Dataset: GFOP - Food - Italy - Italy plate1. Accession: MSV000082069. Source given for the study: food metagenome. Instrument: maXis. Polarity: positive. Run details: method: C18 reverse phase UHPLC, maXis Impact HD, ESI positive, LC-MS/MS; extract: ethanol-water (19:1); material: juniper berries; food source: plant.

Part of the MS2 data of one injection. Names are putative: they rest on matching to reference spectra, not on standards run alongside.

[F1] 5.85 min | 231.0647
115.0536 ... 266 <C9H7+> / 117.0685 ... 57
128.0617 ... 615 <C10H8+•> / 129.0688 ... 1000 <C10H9+>
130.0717 ... 99 / 143.0486 ... 106 <C10H7O+ (C3H4O3 lost)>
145.0644 ... 81 <C10H9O+ (C3H2O3 lost)> / 155.0564 ... 146
157.0639 ... 225 <C11H9O+ (C2H2O3 lost)> / 159.0434 ... 52 <C10H7O2+ (C3H4O2 lost)>
172.0509 ... 59 / 173.0585 ... 275 <C11H9O2+ (C2H2O2 lost)>
185.0581 ... 214 <C12H9O2+ (CH2O2 lost)> / 187.0733 ... 60
Identity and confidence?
The ion is C13H11O4+.

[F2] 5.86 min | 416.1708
129.0688 ... 530 <C10H9+> / 157.0635 ... 743 <C11H9O+>
158.0679 ... 53 / 159.0407 ... 78
173.0588 ... 523 <C11H9O2+> / 174.0639 ... 97
175.0746 ... 114 / 185.0584 ... 211 <C12H9O2+>
187.0740 ... 1000 <C12H11O2+> / 188.0787 ... 117
189.0832 ... 53 / 213.0543 ... 125
231.0645 ... 976 <C13H11O4+ (piece *C1c2cc3c(cc2CC2COC(=O)C21)OCO3)> / 232.0680 ... 125
What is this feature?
Neutral formula C22H22O7 ([M+NH4]+); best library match Deoxypodophyllotoxin, SMILES COc1cc(C2c3cc4c(cc3CC3COC(=O)C32)OCO4)cc(OC)c1OC. A positional isomer or stereoisomer could give the same spectrum.

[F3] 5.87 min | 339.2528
99.0800 ... 151 <C6H11O+> / 107.0867 ... 208
109.1002 ... 162 <C8H13+> / 121.1006 ... 213 <C9H13+>
133.1001 ... 323 <C10H13+> / 135.1166 ... 207 <C10H15+>
147.1150 ... 298 / 149.1314 ... 272 <C11H17+>
161.1313 ... 395 <C12H17+> / 163.1484 ... 168 <C12H19+>
263.2364 ... 224 <C18H31O+ (C2H4O3 lost)> / 275.2366 ... 414 <C19H31O+ (CH2O2 + H2O lost)>
293.2470 ... 1000 <C19H33O2+ (CH2O2 lost)> / 294.2487 ... 235
Identity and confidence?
The ion is C20H35O4+.

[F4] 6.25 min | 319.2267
95.0858 ... 221 <C7H11+> / 107.0861 ... 216 <C8H11+>
119.0841 ... 388 <C9H11+> / 121.1000 ... 338 <C9H13+>
133.1003 ... 346 <C10H13+> / 135.1162 ... 278 <C10H15+>
147.1170 ... 303 <C11H15+> / 149.1324 ... 225 <C11H17+>
159.1157 ... 300 <C12H15+> / 161.1323 ... 227 <C12H17+>
173.1325 ... 270 <C13H17+> / 175.1474 ... 1000 <C13H19+>
221.1523 ... 304 <C14H21O2+ (C6H10O lost)> / 255.2107 ... 352 <C19H27+ (CH2O2 + H2O lost)>
Which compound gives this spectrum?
The ion is C20H31O3+.

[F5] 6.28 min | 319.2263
107.0858 ... 246 <C8H11+> / 119.0844 ... 375 <C9H11+>
121.0995 ... 287 / 133.1024 ... 357
135.1172 ... 306 <C10H15+> / 145.1015 ... 186 <C11H13+>
147.1158 ... 493 <C11H15+> / 149.1334 ... 189
173.1319 ... 227 <C13H17+> / 175.1474 ... 1000 <C13H19+>
199.1467 ... 189 <C15H19+> / 221.1541 ... 425 <C14H21O2+ (C6H10O lost)>
255.2099 ... 252 <C19H27+ (CH2O2 + H2O lost)> / 273.2157 ... 184
Which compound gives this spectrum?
The ion is C20H31O3+.

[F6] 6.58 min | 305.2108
107.0857 ... 110 <C8H11+> / 119.0855 ... 117 <C9H11+>
123.1173 ... 110 <C9H15+> / 131.0834 ... 94
135.1157 ... 74 <C10H15+> / 145.1008 ... 71 <C11H13+>
147.1159 ... 65 <C11H15+> / 149.1324 ... 91 <C11H17+>
159.1161 ... 86 <C12H15+> / 201.1626 ... 1000 <C15H21+>
202.1662 ... 102 / 231.2070 ... 98
241.1932 ... 85 <C18H25+ (CH2O2 + H2O lost)> / 259.2055 ... 116 <C18H27O+ (CH2O2 lost)>
What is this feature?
The ion is C19H29O3+.

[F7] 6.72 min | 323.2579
81.0702 ... 140 <C6H9+> / 93.0700 ... 133 <C7H9+>
95.0855 ... 305 <C7H11+> / 107.0853 ... 242 <C8H11+>
109.1008 ... 303 <C8H13+> / 121.1007 ... 395 <C9H13+>
123.1164 ... 159 <C9H15+> / 133.1005 ... 101 <C10H13+>
135.1162 ... 704 <C10H15+> / 147.1161 ... 141 <C11H15+>
149.1318 ... 1000 <C11H17+> / 163.1475 ... 309 <C12H19+>
177.1631 ... 161 <C13H21+> / 277.2519 ... 485 <C19H33O+ (CH2O2 lost)>
Identity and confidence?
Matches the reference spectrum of Imbricatolic Acid. Formula C20H34O3, ion [M+H]+, structure C=C1CCC2C(C)(C(=O)O)CCCC2(C)C1CCC(C)CCO. No standard was run, so an isomer is possible.

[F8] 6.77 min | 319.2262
107.0832 ... 71 / 119.0841 ... 226
121.1012 ... 65 <C9H13+> / 123.1147 ... 74
133.1003 ... 227 <C10H13+> / 145.1009 ... 89 <C11H13+>
147.1149 ... 81 / 149.1295 ... 119
175.1470 ... 1000 <C13H19+> / 176.1483 ... 177
217.1532 ... 76 / 221.1533 ... 504 <C14H21O2+ (C6H10O lost)>
299.2002 ... 159 / 317.3267 ... 115
Which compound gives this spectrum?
The ion is C20H31O3+.

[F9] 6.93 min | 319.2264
105.0688 ... 55 <C8H9+> / 107.0835 ... 31
119.0853 ... 199 <C9H11+> / 121.0999 ... 41 <C9H13+>
133.1012 ... 112 <C10H13+> / 147.1156 ... 90 <C11H15+>
175.1472 ... 1000 <C13H19+> / 176.1506 ... 133
177.1610 ... 33 / 193.1578 ... 35
203.1444 ... 34 / 221.1525 ... 406 <C14H21O2+ (C6H10O lost)>
222.1546 ... 54 / 255.2105 ... 34
Annotation?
The ion is C20H31O3+.

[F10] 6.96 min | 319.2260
95.0860 ... 111 <C7H11+> / 105.0695 ... 104 <C8H9+>
107.0848 ... 156 <C8H11+> / 119.0847 ... 296 <C9H11+>
121.1009 ... 175 <C9H13+> / 133.1010 ... 217 <C10H13+>
145.1013 ... 89 <C11H13+> / 147.1159 ... 158 <C11H15+>
161.1331 ... 117 / 175.1477 ... 1000 <C13H19+>
176.1488 ... 102 / 199.1462 ... 91
221.1532 ... 458 <C14H21O2+ (C6H10O lost)> / 255.2080 ... 144
Annotation?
The ion is C20H31O3+.

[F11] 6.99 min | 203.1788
81.0699 ... 226 <C6H9+> / 91.0544 ... 301 <C7H7+>
93.0707 ... 195 / 95.0853 ... 295 <C7H11+>
105.0697 ... 1000 <C8H9+ (C7H14 lost)> / 107.0860 ... 242 <C8H11+ (C7H12 lost)>
119.0847 ... 913 <C9H11+ (C6H12 lost)> / 121.1011 ... 178 <C9H13+ (C6H10 lost)>
131.0847 ... 406 <C10H11+ (C5H12 lost)> / 133.1003 ... 658 <C10H13+ (C5H10 lost)>
145.1005 ... 300 <C11H13+ (C4H10 lost)> / 147.1160 ... 905 <C11H15+ (C4H8 lost)>
159.1174 ... 234 / 203.1789 ... 174 <C15H23+ precursor>
Which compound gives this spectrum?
The ion is C15H23+.

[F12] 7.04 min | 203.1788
91.0541 ... 382 <C7H7+> / 93.0697 ... 150 <C7H9+>
95.0861 ... 207 <C7H11+> / 105.0693 ... 842 <C8H9+ (C7H14 lost)>
107.0848 ... 433 <C8H11+ (C7H12 lost)> / 109.1008 ... 154 <C8H13+ (C7H10 lost)>
119.0843 ... 601 <C9H11+ (C6H12 lost)> / 121.0998 ... 280
131.0846 ... 152 <C10H11+ (C5H12 lost)> / 133.1009 ... 533 <C10H13+ (C5H10 lost)>
145.0994 ... 226 / 147.1157 ... 1000 <C11H15+ (C4H8 lost)>
161.1325 ... 250 <C12H17+ (C3H6 lost)> / 203.1788 ... 134 <C15H23+ precursor>
What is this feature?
The ion is C15H23+.
